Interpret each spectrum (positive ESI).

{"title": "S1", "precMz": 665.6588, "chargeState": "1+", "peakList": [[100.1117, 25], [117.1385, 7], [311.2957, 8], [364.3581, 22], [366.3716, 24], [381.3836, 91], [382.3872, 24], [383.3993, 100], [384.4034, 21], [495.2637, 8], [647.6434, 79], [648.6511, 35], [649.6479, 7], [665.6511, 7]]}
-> C42H85N2O3+; most likely C42H84N2O3 as [M+H]+. No structure assigned. Likely class: Fatty Acyls. Estimated probability 0.99. Retention 11.3 min.
Chance of each structure for C42H84N2O3 [M+H]+: 19% CCCCCCCCCCCCCCCCCC(=O)NCCCCCCNC(=O)CCCCCCCCCCC(O)CCCCCC (in silico); 81% not listed
Peak assignments: 100.1117 = C6H14N+; 117.1385 = C6H17N2+; 311.2957 = C20H39O2+; 364.3581 = C24H46NO+; 366.3716 = C24H48NO+; 381.3836 = C24H49N2O+; 383.3993 = C24H51N2O+; 647.6434 = C42H83N2O2+ (H2O lost)

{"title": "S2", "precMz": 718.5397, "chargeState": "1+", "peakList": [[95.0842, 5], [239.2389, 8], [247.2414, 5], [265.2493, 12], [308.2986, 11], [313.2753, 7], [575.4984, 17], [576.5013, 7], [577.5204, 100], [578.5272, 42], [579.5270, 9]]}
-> phosphatidylethanolamine; PE 34:1; C39H76NO8P; [M+H]+. Retention 8.4 min.
Peak assignments: 247.2414 = C18H31+; 575.4984 = C37H67O4+; 577.5204 = C37H69O4+; 578.5272 = C33H73NO4P+

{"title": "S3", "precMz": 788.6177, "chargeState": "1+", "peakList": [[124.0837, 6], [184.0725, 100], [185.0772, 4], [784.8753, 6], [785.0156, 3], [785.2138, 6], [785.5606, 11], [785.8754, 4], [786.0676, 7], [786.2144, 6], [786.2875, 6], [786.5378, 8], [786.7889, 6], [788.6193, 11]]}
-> phosphatidylcholine; PC 36:1; C44H86NO8P; [M+H]+. Retention 12.1 min.
Peak assignments: 184.0725 = C5H15NO4P+; 788.6193 = C44H87NO8P+ precursor

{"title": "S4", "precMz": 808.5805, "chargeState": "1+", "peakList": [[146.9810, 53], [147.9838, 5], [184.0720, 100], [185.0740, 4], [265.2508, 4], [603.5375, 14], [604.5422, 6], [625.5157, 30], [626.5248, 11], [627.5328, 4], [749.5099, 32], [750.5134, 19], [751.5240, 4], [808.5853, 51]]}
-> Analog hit: PC 36:1 | [M+Na]+ | delta -2.0157 | -H2. Ion C44H84NNaO8P+, neutral C44H84NO8P. Probably two fewer hydrogens (one more ring or double bond); the site is not known. Treat the relationship as a lead only. Retention 8.8 min.
Peak assignments: 146.9810 = C2H5NaO4P+; 749.5099 = C41H75NaO8P+ (C3H9N lost); 750.5134 = C41H76NaO8P+•; 751.5240 = C41H77NaO8P+ (C3H7N lost); 808.5853 = C44H84NNaO8P+ precursor

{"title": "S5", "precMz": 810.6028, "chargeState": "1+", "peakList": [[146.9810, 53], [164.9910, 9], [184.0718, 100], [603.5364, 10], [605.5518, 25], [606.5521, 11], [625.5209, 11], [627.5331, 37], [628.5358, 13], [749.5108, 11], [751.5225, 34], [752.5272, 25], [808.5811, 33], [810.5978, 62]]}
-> The ion is C44H86NNaO8P+. Likely class: Glycerophospholipids. Estimated probability 0.95. Retention 10.2 min.
Peak assignments: 146.9810 = C2H5NaO4P+; 164.9910 = C2H7NaO5P+; 625.5209 = C41H69O4+; 751.5225 = C41H77NaO8P+ (C3H9N lost); 810.5978 = C44H86NNaO8P+ precursor

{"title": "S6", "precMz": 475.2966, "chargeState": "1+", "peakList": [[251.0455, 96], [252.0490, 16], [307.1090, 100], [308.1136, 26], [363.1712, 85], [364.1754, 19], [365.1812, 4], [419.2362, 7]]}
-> C28H44O4P+; most likely C28H43O4P as [M+H]+. No structure assigned. Likely class: Organic phosphoric acids and derivatives. Estimated probability 0.90. Retention 8.1 min.
Chance of each structure for C28H43O4P [M+H]+: 30% bis(2,4-ditert-butylphenyl) hydrogen phosphate, CC(C)(C)c1ccc(OP(=O)(O)Oc2ccc(C(C)(C)C)cc2C(C)(C)C)c(C(C)(C)C)c1; 7% bis(2,6-ditert-butylphenyl) hydrogen phosphate, CC(C)(C)c1cccc(C(C)(C)C)c1OP(=O)(O)Oc1c(C(C)(C)C)cccc1C(C)(C)C; 4% CC(C)(C)CC(C)(C)c1ccc(OP(=O)(O)Oc2ccc(C(C)(C)CC(C)(C)C)cc2)cc1; 3% bis(3,5-ditert-butylphenyl) hydrogen phosphate, CC(C)(C)c1cc(OP(=O)(O)Oc2cc(C(C)(C)C)cc(C(C)(C)C)c2)cc(C(C)(C)C)c1; 56% not listed
Peak assignments: 251.0455 = C12H12O4P+; 307.1090 = C16H20O4P+; 363.1712 = C20H28O4P+; 419.2362 = C24H36O4P+ (C4H8 lost)

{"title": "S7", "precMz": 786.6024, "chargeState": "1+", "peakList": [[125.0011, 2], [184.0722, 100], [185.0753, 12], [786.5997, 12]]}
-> The ion is C44H85NO8P+. Estimated probability 1.00. Retention 7.1 min.
Peak assignments: 184.0722 = C5H15NO4P+; 786.5997 = C44H85NO8P+ precursor

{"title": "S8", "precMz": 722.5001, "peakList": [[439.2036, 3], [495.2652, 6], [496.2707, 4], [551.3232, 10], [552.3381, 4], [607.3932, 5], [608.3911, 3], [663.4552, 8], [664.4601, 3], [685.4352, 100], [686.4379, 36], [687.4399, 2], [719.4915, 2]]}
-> No confident match or formula. Retention 11.8 min.

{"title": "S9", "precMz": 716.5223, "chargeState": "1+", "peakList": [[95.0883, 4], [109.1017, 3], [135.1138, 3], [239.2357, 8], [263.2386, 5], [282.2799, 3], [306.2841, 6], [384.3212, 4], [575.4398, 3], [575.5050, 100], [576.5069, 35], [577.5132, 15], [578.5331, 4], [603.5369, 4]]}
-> Lipid: PE 34:2 (C39H74NO8P, [M+H]+). Retention 9.6 min.
Peak assignments: 239.2357 = C16H31O+; 575.5050 = C37H67O4+

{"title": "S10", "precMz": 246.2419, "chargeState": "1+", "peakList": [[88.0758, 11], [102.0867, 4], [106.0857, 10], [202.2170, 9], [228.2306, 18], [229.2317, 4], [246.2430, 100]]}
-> The ion is C14H32NO2+. Likely class: Fatty Acyls. Estimated probability 1.00. Retention 5.1 min.
Peak assignments: 202.2170 = C12H28NO+ (C2H4O lost); 228.2306 = C14H30NO+ (H2O lost); 246.2430 = C14H32NO2+ precursor

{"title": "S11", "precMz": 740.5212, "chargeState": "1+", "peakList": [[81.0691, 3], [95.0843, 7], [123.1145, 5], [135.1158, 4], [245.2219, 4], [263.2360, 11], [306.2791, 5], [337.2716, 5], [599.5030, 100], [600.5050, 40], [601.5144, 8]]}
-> Lipid: PE 36:4 (C41H74NO8P, [M+H]+). Only the total of carbons and double bonds is known. Retention 7.8 min.
Peak assignments: 95.0843 = C7H11+; 135.1158 = C10H15+; 263.2360 = C18H31O+; 306.2791 = C20H36NO+; 337.2716 = C21H37O3+; 599.5030 = C39H67O4+; 601.5144 = C39H69O4+

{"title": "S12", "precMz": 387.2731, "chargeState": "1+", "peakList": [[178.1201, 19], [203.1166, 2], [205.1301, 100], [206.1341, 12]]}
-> The ion is C20H36N4NaO2+. Estimated probability 0.98. Retention 4.1 min.
Peak assignments: 178.1201 = C9H17NNaO+; 205.1301 = C10H18N2NaO+

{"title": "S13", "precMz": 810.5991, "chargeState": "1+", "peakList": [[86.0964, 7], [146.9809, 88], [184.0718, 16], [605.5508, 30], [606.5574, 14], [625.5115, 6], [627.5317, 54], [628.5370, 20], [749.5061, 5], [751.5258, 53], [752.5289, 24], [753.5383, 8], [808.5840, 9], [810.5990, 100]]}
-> The ion is C44H86NNaO8P+. Estimated probability 0.94. Retention 13.2 min.
Peak assignments: 86.0964 = C5H12N+; 146.9809 = C2H5NaO4P+; 605.5508 = C39H73O4+; 751.5258 = C41H77NaO8P+ (C3H9N lost); 753.5383 = C41H79NaO8P+ (C3H7N lost); 810.5990 = C44H86NNaO8P+ precursor

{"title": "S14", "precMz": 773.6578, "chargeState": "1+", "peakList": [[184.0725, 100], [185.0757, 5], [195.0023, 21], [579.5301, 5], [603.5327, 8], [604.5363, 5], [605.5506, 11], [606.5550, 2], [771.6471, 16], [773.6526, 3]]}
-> [M+H]+ of SM 39:1;O2, C44H89N2O6P (rule-based lipid annotation). Retention 10.1 min.
Peak assignments: 184.0725 = C5H15NO4P+; 773.6526 = C44H90N2O6P+ precursor

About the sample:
Mass spectrometer: maXis
Run type: blank
Method: C18 UHPLC, positive mode, maXis Impact
Project: GFOP - Food - plate25 complex mixed
Keywords: GFOP, Food, complex
